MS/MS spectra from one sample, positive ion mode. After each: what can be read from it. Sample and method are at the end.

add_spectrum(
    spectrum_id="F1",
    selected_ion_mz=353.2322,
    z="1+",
    data=[(67.0546,12,"C5H7+"),(81.0700,17,"C6H9+"),(83.0859,12,"C6H11+"),(93.0703,18,"C7H9+"),(95.0857,24,"C7H11+"),(105.0701,17,"C8H9+"),(107.0857,12,"C8H11+"),(119.0858,22,"C9H11+"),(121.1013,18,"C9H13+"),(131.0863,14,"C10H11+"),(133.1011,16,"C10H13+"),(145.1014,15,"C11H13+"),(147.1175,18,"C11H15+"),(159.1169,18,"C12H15+ loss of C8H18O5"),(161.1325,16,"C12H17+ loss of C8H16O5"),(173.1329,15,"C13H17+ loss of C7H16O5"),(179.1071,18,"C11H15O2+ loss of C9H18O3"),(191.1071,19,"C12H15O2+ loss of C8H18O3"),(201.1272,11),(205.1228,11,"C13H17O2+ loss of C7H16O3"),(271.2062,24,"C19H27O+ loss of CH6O4"),(274.9785,25),(275.2005,82,"C18H27O2+ loss of C2H6O3"),(276.9774,15),(289.2164,56,"C19H29O2+ loss of CH2O2 + H2O"),(299.2014,55,"C20H27O2+ loss of 3 H2O"),(317.2111,100,"C20H29O3+ loss of 2 H2O"),(335.2214,50,"C20H31O4+ loss of H2O")]
)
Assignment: Ion C20H33O5+, likely [M+H]+ of C20H32O5; structure open. It comes off at 741 s. CE 32.

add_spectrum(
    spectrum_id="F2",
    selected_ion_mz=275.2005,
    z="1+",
    data=[(67.0544,6,"C5H7+"),(79.0545,6,"C6H7+ loss of C12H20O2"),(81.0700,8,"C6H9+ loss of C12H18O2"),(91.0543,11,"C7H7+ loss of C11H20O2"),(93.0700,8,"C7H9+ loss of C11H18O2"),(95.0855,9,"C7H11+ loss of C11H16O2"),(105.0701,18,"C8H9+ loss of C10H18O2"),(107.0858,6,"C8H11+ loss of C10H16O2"),(109.1015,7,"C8H13+ loss of C10H14O2"),(117.0698,5,"C9H9+ loss of C9H18O2"),(119.0857,15,"C9H11+ loss of C9H16O2"),(121.1011,5,"C9H13+ loss of C9H14O2"),(131.0858,8,"C10H11+ loss of C8H16O2"),(133.1014,10,"C10H13+ loss of C8H14O2"),(135.1170,6,"C10H15+ loss of C8H12O2"),(145.1016,16,"C11H13+ loss of C7H14O2"),(147.1170,12,"C11H15+ loss of C7H12O2"),(159.1167,8,"C12H15+ loss of C6H12O2"),(161.1324,7,"C12H17+ loss of C6H10O2"),(163.1115,5,"C11H15O+ loss of C7H12O"),(165.0916,7,"C10H13O2+ loss of C8H14"),(173.1326,6,"C13H17+ loss of C5H10O2"),(179.1070,7,"C11H15O2+ loss of C7H12"),(191.1069,63,"C12H15O2+ loss of C6H12"),(219.1374,5,"C14H19O2+ loss of C4H8"),(229.1958,9,"C17H25+ loss of CH2O2"),(257.1899,11,"C18H25O+ loss of H2O"),(275.2016,100,"precursor")]
)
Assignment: The ion is C18H27O2+. It comes off at 741 s. CE 32.

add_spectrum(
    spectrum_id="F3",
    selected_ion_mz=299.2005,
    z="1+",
    data=[(81.0700,5,"C6H9+"),(93.0699,5,"C7H9+"),(95.0856,5,"C7H11+"),(105.0700,5,"C8H9+ loss of C12H18O2"),(107.0855,4,"C8H11+ loss of C12H16O2"),(117.0698,4,"C9H9+ loss of C11H18O2"),(119.0856,4,"C9H11+ loss of C11H16O2"),(129.0701,4,"C10H9+ loss of C10H18O2"),(131.0858,7,"C10H11+ loss of C10H16O2"),(133.1013,4,"C10H13+ loss of C10H14O2"),(143.0861,6,"C11H11+ loss of C9H16O2"),(145.1012,8,"C11H13+ loss of C9H14O2"),(157.1012,5,"C12H13+ loss of C8H14O2"),(159.0809,5,"C11H11O+ loss of C9H16O"),(159.1167,8,"C12H15+ loss of C8H12O2"),(169.1010,5,"C13H13+ loss of C7H14O2"),(171.1168,7,"C13H15+ loss of C7H12O2"),(173.1325,6,"C13H17+ loss of C7H10O2"),(183.1167,7,"C14H15+ loss of C6H12O2"),(185.1325,6,"C14H17+ loss of C6H10O2"),(187.1114,5,"C13H15O+ loss of C7H12O"),(197.1325,5,"C15H17+ loss of C5H10O2"),(201.1276,20,"C14H17O+ loss of C6H10O"),(215.1445,5),(253.1960,7,"C19H25+ loss of CH2O2"),(271.2062,13,"C19H27O+ loss of CO"),(281.1899,15,"C20H25O+ loss of H2O"),(299.2004,100,"precursor")]
)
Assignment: The ion is C20H27O2+. It comes off at 741 s. CE 32.

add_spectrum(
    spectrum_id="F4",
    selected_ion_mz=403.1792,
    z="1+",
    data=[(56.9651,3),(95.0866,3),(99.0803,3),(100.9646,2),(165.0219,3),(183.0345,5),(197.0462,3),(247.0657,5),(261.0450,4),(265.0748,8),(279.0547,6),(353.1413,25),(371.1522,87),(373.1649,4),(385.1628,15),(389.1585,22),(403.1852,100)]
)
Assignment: No annotation. It comes off at 741 s. CE 32.

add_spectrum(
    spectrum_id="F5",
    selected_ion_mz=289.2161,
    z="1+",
    data=[(57.0701,4,"C4H9+"),(69.0701,3,"C5H9+"),(81.0701,5,"C6H9+"),(88.0757,4),(91.0543,3,"C7H7+ loss of C12H22O2"),(93.0698,5,"C7H9+ loss of C12H20O2"),(95.0857,4,"C7H11+ loss of C12H18O2"),(105.0701,9,"C8H9+ loss of C11H20O2"),(106.0865,9),(107.0866,6,"C8H11+ loss of C11H18O2"),(119.0857,10,"C9H11+ loss of C10H18O2"),(121.1011,3,"C9H13+ loss of C10H16O2"),(131.0857,6,"C10H11+ loss of C9H18O2"),(133.1014,10,"C10H13+ loss of C9H16O2"),(145.1011,7,"C11H13+ loss of C8H16O2"),(147.1170,7,"C11H15+ loss of C8H14O2"),(159.1164,7,"C12H15+ loss of C7H14O2"),(161.1320,8,"C12H17+ loss of C7H12O2"),(173.1319,8,"C13H17+ loss of C6H12O2"),(175.1481,5,"C13H19+ loss of C6H10O2"),(183.1172,3),(187.1481,6,"C14H19+ loss of C5H10O2"),(233.1537,3,"C15H21O2+ loss of C4H8"),(243.2114,8,"C18H27+ loss of CH2O2"),(253.1942,4),(261.2226,4),(271.2073,9),(289.2161,100,"precursor")]
)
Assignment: The ion is C19H29O2+. It comes off at 742 s. CE 32.

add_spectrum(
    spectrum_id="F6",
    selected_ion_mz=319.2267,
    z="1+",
    data=[(67.0544,18,"C5H7+"),(81.0700,16,"C6H9+"),(91.0544,13,"C7H7+"),(93.0700,20,"C7H9+"),(95.0856,17,"C7H11+"),(105.0700,20,"C8H9+"),(107.0856,11,"C8H11+"),(109.1013,12,"C8H13+"),(111.0806,15,"C7H11O+"),(117.0700,13,"C9H9+"),(119.0857,15,"C9H11+"),(129.0701,12,"C10H9+ loss of C10H22O3"),(131.0858,22,"C10H11+ loss of C10H20O3"),(133.0654,13,"C9H9O+ loss of C11H22O2"),(133.1009,12,"C10H13+ loss of C10H18O3"),(145.1013,14,"C11H13+ loss of C9H18O3"),(147.0798,12,"C10H11O+ loss of C10H20O2"),(147.1162,14,"C11H15+ loss of C9H16O3"),(161.1317,12,"C12H17+ loss of C8H14O3"),(171.1167,12,"C13H15+ loss of C7H16O3"),(173.1319,16,"C13H17+ loss of C7H14O3"),(185.1317,14,"C14H17+ loss of C6H14O3"),(189.1268,12,"C13H17O+ loss of C7H14O2"),(203.1432,21,"C14H19O+ loss of C6H12O2"),(273.2219,21,"C19H29O+ loss of CH2O2"),(283.2056,21,"C20H27O+ loss of 2 H2O"),(301.2162,100,"C20H29O2+ loss of H2O"),(319.2269,84,"precursor")]
)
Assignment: The ion is C20H31O3+. It comes off at 743 s. CE 32.

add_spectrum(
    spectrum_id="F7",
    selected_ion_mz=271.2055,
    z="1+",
    data=[(81.0700,4,"C6H9+ loss of C13H18O"),(91.0545,2,"C7H7+ loss of C12H20O"),(93.0700,3,"C7H9+ loss of C12H18O"),(95.0858,3,"C7H11+ loss of C12H16O"),(105.0697,3,"C8H9+ loss of C11H18O"),(117.0705,3,"C9H9+ loss of C10H18O"),(119.0864,2,"C9H11+ loss of C10H16O"),(131.0851,5,"C10H11+ loss of C9H16O"),(133.1013,3,"C10H13+ loss of C9H14O"),(143.0860,3,"C11H11+ loss of C8H16O"),(145.1023,5,"C11H13+ loss of C8H14O"),(157.1010,3,"C12H13+ loss of C7H14O"),(159.1178,7,"C12H15+ loss of C7H12O"),(169.1016,4,"C13H13+ loss of C6H14O"),(171.1176,3,"C13H15+ loss of C6H12O"),(173.0981,3),(173.1338,6),(183.1160,4,"C14H15+ loss of C5H12O"),(187.1125,4,"C13H15O+ loss of C6H12"),(187.1492,3,"C14H19+ loss of C5H8O"),(189.1290,2),(197.1344,3),(201.1266,6,"C14H17O+ loss of C5H10"),(215.1450,3),(240.2351,3),(243.2139,3),(253.1965,7),(271.2061,100,"precursor")]
)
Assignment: The ion is C19H27O+. It comes off at 743 s. CE 32.

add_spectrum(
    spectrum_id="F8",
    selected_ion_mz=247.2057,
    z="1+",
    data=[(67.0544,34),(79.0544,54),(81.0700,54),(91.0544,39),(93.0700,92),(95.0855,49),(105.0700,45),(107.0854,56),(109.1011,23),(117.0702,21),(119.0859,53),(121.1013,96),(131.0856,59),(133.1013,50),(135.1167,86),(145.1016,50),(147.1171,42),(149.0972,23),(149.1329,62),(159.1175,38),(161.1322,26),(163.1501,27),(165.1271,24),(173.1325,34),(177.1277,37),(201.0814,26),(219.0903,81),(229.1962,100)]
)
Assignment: No confident match or formula. It comes off at 743 s. CE 32.

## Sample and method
Organism: Homo sapiens
Instrument: Thermo Q Exactive HF-X Orbitrap
Study design: Pilot study testing the feasibility of untargeted metabolomics on human seminal plasma from a cohort on environmental effects on sperm and development. Samples are grouped by semen quality and live birth outcome, alongside NIST plasma reference material and pooled QC samples.
Clinical group: low semen quality
Material: seminal plasma
Birth outcome: Not-live birth
Sample metadata: seminal quality: LSQ
Study: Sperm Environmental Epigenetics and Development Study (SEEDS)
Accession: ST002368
